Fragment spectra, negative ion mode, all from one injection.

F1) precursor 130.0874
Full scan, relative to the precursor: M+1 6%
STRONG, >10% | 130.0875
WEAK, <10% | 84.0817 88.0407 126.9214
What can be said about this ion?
Composition C6H12NO2-; not identified further. tR 1.1 min. CE 40.
Peaks: 84.0817: C5H10N- | 88.0407: C3H6NO2- | 130.0875: C6H12NO2- (precursor)

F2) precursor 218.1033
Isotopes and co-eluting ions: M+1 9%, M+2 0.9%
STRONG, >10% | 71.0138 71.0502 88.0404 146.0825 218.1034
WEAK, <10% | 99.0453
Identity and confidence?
Level 2: pantothenic acid | C9H17NO5 | [M-H]- | CC(C)(CO)C(O)C(=O)NCCC(=O)O. (Organooxygen compounds). tR 1.1 min. CE 40.
Peaks: 71.0138: C3H3O2- | 71.0502: C4H7O- (*C(C)(C)CO) | 88.0404: C3H6NO2- | 99.0453: C5H7O2- | 146.0825: C6H12NO3- (*NC(=O)C(O)C(C)(C)CO) | 218.1034: C9H16NO5- (precursor)

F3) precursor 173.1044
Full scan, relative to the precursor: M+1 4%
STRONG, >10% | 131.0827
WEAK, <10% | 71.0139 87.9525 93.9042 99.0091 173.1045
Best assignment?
Ion C6H13N4O2-, likely [M-H]- of C6H14N4O2; structure open. Likely class: Carboxylic acids and derivatives. tR 1.1 min. CE 40.
Structure candidates for C6H14N4O2 [M-H]-, most likely first: 0.46 Arginine, NC(N)=NCCCC(N)C(=O)O | 0.05 2-amino-4-[carbamimidoyl(methyl)amino]butanoic acid, CN(CCC(N)C(=O)O)C(=N)N | 0.49 none of these
Peaks: 71.0139: C3H3O2- | 131.0827: C5H11N2O2- | 173.1045: C6H13N4O2- (precursor)

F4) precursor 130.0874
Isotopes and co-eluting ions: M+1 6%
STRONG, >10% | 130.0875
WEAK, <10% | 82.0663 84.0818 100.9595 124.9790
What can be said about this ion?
Composition C6H12NO2-; not identified further. tR 1.2 min. CE 40.
Peaks: 82.0663: C5H8N- | 84.0818: C5H10N- | 130.0875: C6H12NO2- (precursor)

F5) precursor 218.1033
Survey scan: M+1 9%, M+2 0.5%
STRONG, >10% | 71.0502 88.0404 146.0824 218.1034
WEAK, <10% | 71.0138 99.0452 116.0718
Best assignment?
[M-H]- of pantothenic acid (C9H17NO5); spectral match. CC(C)(CO)C(O)C(=O)NCCC(=O)O. Class: Organic oxygen compounds > Organooxygen compounds. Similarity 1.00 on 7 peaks. tR 1.2 min. CE 40.
Peaks: 71.0138: C3H3O2- | 71.0502: C4H7O- (*C(C)(C)CO) | 88.0404: C3H6NO2- | 99.0452: C5H7O2- | 116.0718: C5H10NO2- | 146.0824: C6H12NO3- (*NC(=O)C(O)C(C)(C)CO) | 218.1034: C9H16NO5- (precursor)

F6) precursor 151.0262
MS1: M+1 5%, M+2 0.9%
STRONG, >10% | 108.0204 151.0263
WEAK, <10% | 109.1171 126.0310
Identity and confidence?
Ion C5H3N4O2-, likely [M-H]- of C5H4N4O2; structure open. tR 1.2 min. CE 40.
Structure candidates for C5H4N4O2 [M-H]-, most likely first: 0.41 Oxypurinol, O=c1nc2[nH][nH]cc-2c(=O)[nH]1 | 0.59 none of these
Peaks: 108.0204: C4H2N3O- | 151.0263: C5H3N4O2- (precursor)

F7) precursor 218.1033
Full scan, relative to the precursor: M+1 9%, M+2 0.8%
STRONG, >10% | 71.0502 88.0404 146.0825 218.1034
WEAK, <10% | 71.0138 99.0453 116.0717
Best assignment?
[M-H]- of pantothenic acid (C9H17NO5); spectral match. CC(C)(CO)C(O)C(=O)NCCC(=O)O. (Organooxygen compounds). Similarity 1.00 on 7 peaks. tR 1.3 min. CE 40.
Peaks: 71.0138: C3H3O2- | 71.0502: C4H7O- (*C(C)(C)CO) | 88.0404: C3H6NO2- | 99.0453: C5H7O2- | 116.0717: C5H10NO2- | 146.0825: C6H12NO3- (*NC(=O)C(O)C(C)(C)CO) | 218.1034: C9H16NO5- (precursor)

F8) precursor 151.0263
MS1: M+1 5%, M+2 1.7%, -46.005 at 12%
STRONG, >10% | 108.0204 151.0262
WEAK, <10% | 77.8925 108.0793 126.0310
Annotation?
Composition C5H3N4O2-; not identified further. tR 1.3 min. CE 40.
Peaks: 108.0204: C4H2N3O- | 151.0262: C5H3N4O2- (precursor)

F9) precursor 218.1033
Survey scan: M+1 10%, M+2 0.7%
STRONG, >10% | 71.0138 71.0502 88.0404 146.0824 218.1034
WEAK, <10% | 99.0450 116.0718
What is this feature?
[M-H]-, C9H17NO5, CC(C)(CO)C(O)C(=O)NCCC(=O)O, pantothenic acid [level 2]. Belongs to Organic oxygen compounds > Organooxygen compounds. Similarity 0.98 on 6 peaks. tR 1.3 min. CE 40.
Peaks: 71.0138: C3H3O2- | 71.0502: C4H7O- (*C(C)(C)CO) | 88.0404: C3H6NO2- | 99.0450: C5H7O2- | 116.0718: C5H10NO2- | 146.0824: C6H12NO3- (*NC(=O)C(O)C(C)(C)CO) | 218.1034: C9H16NO5- (precursor)

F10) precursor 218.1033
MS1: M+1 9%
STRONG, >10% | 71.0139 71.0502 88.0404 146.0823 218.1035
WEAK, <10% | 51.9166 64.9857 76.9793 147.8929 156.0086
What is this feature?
C9H17NO5, seen as [M-H]-; assigned to pantothenic acid, CC(C)(CO)C(O)C(=O)NCCC(=O)O. Likely class: Organooxygen compounds. tR 1.4 min. CE 40.
Structure candidates for C9H17NO5 [M-H]-, most likely first: 0.96 pantothenic acid, CC(C)(CO)C(O)C(=O)NCCC(=O)O | 0.04 none of these
Peaks: 71.0139: C3H3O2- | 71.0502: C4H7O- (*C(C)(C)CO) | 88.0404: C3H6NO2- | 146.0823: C6H12NO3- (*NC(=O)C(O)C(C)(C)CO) | 218.1035: C9H16NO5- (precursor)

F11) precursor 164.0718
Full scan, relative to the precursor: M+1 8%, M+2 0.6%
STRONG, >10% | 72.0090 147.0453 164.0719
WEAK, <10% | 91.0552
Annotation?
C9H11NO2, seen as [M-H]-; assigned to Phenylalanine, NC(Cc1ccccc1)C(=O)O. Likely class: Carboxylic acids and derivatives. tR 2.3 min. CE 40.
Structure candidates for C9H11NO2 [M-H]-, most likely first: 0.97 Phenylalanine, NC(Cc1ccccc1)C(=O)O | 0.03 none of these
Peaks: 72.0090: C2H2NO2- | 147.0453: C9H7O2- | 164.0719: C9H10NO2- (precursor)

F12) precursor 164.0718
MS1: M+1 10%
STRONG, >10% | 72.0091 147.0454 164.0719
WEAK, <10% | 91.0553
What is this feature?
C9H11NO2, seen as [M-H]-; assigned to Phenylalanine, NC(Cc1ccccc1)C(=O)O. Likely class: Carboxylic acids and derivatives. tR 2.3 min. CE 40.
Structure candidates for C9H11NO2 [M-H]-, most likely first: 0.97 Phenylalanine, NC(Cc1ccccc1)C(=O)O | 0.03 none of these
Peaks: 72.0091: C2H2NO2- | 147.0454: C9H7O2- | 164.0719: C9H10NO2- (precursor)

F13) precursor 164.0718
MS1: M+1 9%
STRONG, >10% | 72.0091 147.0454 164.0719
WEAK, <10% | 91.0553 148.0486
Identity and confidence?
C9H11NO2, seen as [M-H]-; assigned to Phenylalanine, NC(Cc1ccccc1)C(=O)O. Likely class: Carboxylic acids and derivatives. tR 2.5 min. CE 40.
Structure candidates for C9H11NO2 [M-H]-, most likely first: 0.97 Phenylalanine, NC(Cc1ccccc1)C(=O)O | 0.03 none of these
Peaks: 72.0091: C2H2NO2- | 91.0553: C7H7- (*Cc1ccccc1) | 147.0454: C9H7O2- | 164.0719: C9H10NO2- (precursor)

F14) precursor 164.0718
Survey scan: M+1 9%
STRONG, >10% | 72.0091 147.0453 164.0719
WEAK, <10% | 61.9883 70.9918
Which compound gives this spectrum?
Ion C9H10NO2-, likely [M-H]- of C9H11NO2; structure open. tR 2.8 min. CE 40.
Structure candidates for C9H11NO2 [M-H]-, most likely first: 0.38 Phenylalanine, NC(Cc1ccccc1)C(=O)O | 0.62 none of these
Peaks: 72.0091: C2H2NO2- | 147.0453: C9H7O2- | 164.0719: C9H10NO2- (precursor)

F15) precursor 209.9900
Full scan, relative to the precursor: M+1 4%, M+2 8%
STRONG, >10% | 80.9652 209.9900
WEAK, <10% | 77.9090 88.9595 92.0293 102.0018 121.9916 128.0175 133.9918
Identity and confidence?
Ion C5H8NO4S2-, likely [M-H]- of C5H9NO4S2; structure open. tR 2.9 min. CE 40.
Peaks: 80.9652: HO3S- | 128.0175: C5H6NOS- | 133.9918: C3H4NO3S- | 209.9900: C5H8NO4S2- (precursor)

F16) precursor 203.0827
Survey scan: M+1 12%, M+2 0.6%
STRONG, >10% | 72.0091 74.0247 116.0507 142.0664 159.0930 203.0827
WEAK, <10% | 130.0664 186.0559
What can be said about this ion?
Putatively Tryptophan (C11H12N2O2, [M-H]-): C(c1c[nH]c2ccccc12)C(N)C(=O)O. Class: Indoles and derivatives. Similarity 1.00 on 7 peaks. tR 3.0 min. CE 40.
Peaks: 72.0091: C2H2NO2- | 74.0247: C2H4NO2- glycinate | 116.0507: C8H6N- (*c1c[nH]c2ccccc12) | 130.0664: C9H8N- (*Cc1c[nH]c2ccccc12) | 142.0664: C10H8N- | 159.0930: C10H11N2- | 186.0559: C11H8NO2- | 203.0827: C11H11N2O2- (precursor)

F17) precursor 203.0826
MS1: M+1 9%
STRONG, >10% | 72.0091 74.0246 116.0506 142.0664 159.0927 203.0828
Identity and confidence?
Level 2: Tryptophan | C11H12N2O2 | [M-H]- | NC(Cc1c[nH]c2ccccc12)C(=O)O. Belongs to Organoheterocyclic compounds / Indoles and derivatives. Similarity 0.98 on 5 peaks. tR 3.1 min. CE 40.
Peaks: 72.0091: C2H2NO2- | 74.0246: C2H4NO2- glycinate | 116.0506: C8H6N- (*c1c[nH]c2ccccc12) | 142.0664: C10H8N- | 159.0927: C10H11N2- | 203.0828: C11H11N2O2- (precursor)

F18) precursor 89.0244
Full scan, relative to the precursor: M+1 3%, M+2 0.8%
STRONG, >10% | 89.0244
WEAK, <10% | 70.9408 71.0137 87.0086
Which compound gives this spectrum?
Ion C3H5O3-, likely [M-H]- of C3H6O3; structure open. tR 4.4 min. CE 40.
Structure candidates for C3H6O3 [M-H]-, most likely first: 0.30 Lactic acid, CC(O)C(=O)O | 0.19 Dihydroxyacetone, O=C(CO)CO | 0.51 none of these
Peaks: 71.0137: C3H3O2- | 89.0244: C3H5O3- (precursor)

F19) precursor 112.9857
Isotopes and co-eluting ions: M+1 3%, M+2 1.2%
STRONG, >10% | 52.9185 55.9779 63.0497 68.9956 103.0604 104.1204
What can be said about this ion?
Ion C2F3O2-, likely [M-H]- of C2HF3O2; structure open. Likely class: Carboxylic acids and derivatives. tR 4.8 min. CE 40.
Structure candidates for C2HF3O2 [M-H]-, most likely first: 0.50 Trifluoroacetic acid, O=C(O)C(F)(F)F | 0.12 2,2-difluoro-2-hydroxyacetyl fluoride, O=C(F)C(O)(F)F | 0.05 3,3,4-trifluorodioxetane, FC1OOC1(F)F | 0.33 none of these
Peaks: 68.9956: CF3-

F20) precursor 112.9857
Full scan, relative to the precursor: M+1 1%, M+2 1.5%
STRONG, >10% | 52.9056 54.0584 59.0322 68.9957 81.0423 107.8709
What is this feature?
Ion C2F3O2-, likely [M-H]- of C2HF3O2; structure open. Likely class: Carboxylic acids and derivatives. tR 5.2 min. CE 40.
Structure candidates for C2HF3O2 [M-H]-, most likely first: 0.50 Trifluoroacetic acid, O=C(O)C(F)(F)F | 0.12 2,2-difluoro-2-hydroxyacetyl fluoride, O=C(F)C(O)(F)F | 0.04 3,3,4-trifluorodioxetane, FC1OOC1(F)F | 0.34 none of these
Peaks: 68.9957: CF3-

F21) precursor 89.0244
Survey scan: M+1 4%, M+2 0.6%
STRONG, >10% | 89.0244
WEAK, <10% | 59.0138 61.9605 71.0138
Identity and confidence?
Ion C3H5O3-, likely [M-H]- of C3H6O3; structure open. tR 5.7 min. CE 40.
Structure candidates for C3H6O3 [M-H]-, most likely first: 0.30 2-(hydroxymethyl)oxiran-2-ol, OCC1(O)CO1 | 0.14 Glyceraldehyde, O=CC(O)CO | 0.06 Dihydroxyacetone, O=C(CO)CO | 0.50 none of these
Peaks: 59.0138: C2H3O2- | 71.0138: C3H3O2- | 89.0244: C3H5O3- (precursor)

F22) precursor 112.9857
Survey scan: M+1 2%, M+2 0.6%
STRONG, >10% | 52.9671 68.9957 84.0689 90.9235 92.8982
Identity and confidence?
Composition C2F3O2-; not identified further. Likely class: Carboxylic acids and derivatives. tR 5.8 min. CE 40.
Peaks: 68.9957: CF3-

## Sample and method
Organism or sample type: Mus musculus
Acquired on: Thermo Q Exactive HF hybrid Orbitrap
Preparation in this study: Tissue homogenized in methanol-acetonitrile-water, freeze-dried, redissolved in 50% methanol; UPLC BEH C18 with Q Exactive HF, positive and negative mode, DDA MS1 120,000 resolution, m/z 70-1050.
Treatment: room temperature control 23 C
Genotype: wild type
Time: 2 days
Method: negative mode, BEH C18
Material: brown adipose tissue
Data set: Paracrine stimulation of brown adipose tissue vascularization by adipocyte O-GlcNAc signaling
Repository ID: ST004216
